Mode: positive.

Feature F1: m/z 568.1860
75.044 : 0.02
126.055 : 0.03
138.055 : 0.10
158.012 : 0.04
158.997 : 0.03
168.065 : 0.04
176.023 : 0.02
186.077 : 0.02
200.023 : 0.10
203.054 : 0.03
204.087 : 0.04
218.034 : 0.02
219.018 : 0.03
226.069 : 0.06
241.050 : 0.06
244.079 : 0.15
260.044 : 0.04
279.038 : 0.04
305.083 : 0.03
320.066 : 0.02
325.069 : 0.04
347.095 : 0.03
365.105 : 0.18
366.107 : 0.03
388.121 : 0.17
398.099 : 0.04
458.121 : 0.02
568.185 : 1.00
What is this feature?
C20H35NNaO16+; most likely C20H35NO16 as [M+Na]+. No structure assigned. It comes off at 0.3 min.

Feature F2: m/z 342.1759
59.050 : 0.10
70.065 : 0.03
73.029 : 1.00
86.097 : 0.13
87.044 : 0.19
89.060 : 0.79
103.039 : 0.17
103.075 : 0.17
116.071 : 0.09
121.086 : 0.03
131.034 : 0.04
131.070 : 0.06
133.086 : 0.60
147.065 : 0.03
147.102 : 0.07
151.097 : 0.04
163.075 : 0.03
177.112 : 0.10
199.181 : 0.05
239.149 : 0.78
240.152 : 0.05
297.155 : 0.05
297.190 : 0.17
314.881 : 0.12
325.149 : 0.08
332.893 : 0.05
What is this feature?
Composition C13H28NO9+; not identified further. It comes off at 2.4 min.

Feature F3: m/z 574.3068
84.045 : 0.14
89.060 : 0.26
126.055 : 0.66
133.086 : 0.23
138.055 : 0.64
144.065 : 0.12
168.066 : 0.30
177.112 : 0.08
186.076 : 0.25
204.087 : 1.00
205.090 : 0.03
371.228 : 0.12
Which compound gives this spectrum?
Composition C24H48NO14+; not identified further. This ion alone may not settle the call. It comes off at 2.4 min.

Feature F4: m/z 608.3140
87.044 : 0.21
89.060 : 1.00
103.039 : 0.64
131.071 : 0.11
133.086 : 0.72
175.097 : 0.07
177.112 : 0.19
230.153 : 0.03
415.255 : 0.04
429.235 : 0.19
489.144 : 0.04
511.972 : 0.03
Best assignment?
C24H50NO16+; most likely C24H46O16 as [M+NH4]+. No structure assigned. It comes off at 2.5 min.
Ranked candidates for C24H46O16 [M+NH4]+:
- 12% O=C(O)C1OC(OCCOCCOCCOCCOCCOCCOCCOCCOCCO)C(O)C(O)C1O (in silico)
- 88% not listed

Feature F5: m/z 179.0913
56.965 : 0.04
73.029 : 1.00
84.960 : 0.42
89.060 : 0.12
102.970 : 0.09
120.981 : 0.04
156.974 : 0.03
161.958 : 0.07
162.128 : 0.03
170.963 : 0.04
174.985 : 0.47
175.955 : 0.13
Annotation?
C7H15O5+; most likely C7H14O5 as [M+H]+. No structure assigned. It comes off at 0.6 min.
Ranked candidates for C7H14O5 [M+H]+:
- 45% 2-[2-(2-hydroxyethoxy)ethoxy]ethyl formate, O=COCCOCCOCCO
- 55% not listed

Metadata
Organism: Homo sapiens
MS platform: Q Exactive
Study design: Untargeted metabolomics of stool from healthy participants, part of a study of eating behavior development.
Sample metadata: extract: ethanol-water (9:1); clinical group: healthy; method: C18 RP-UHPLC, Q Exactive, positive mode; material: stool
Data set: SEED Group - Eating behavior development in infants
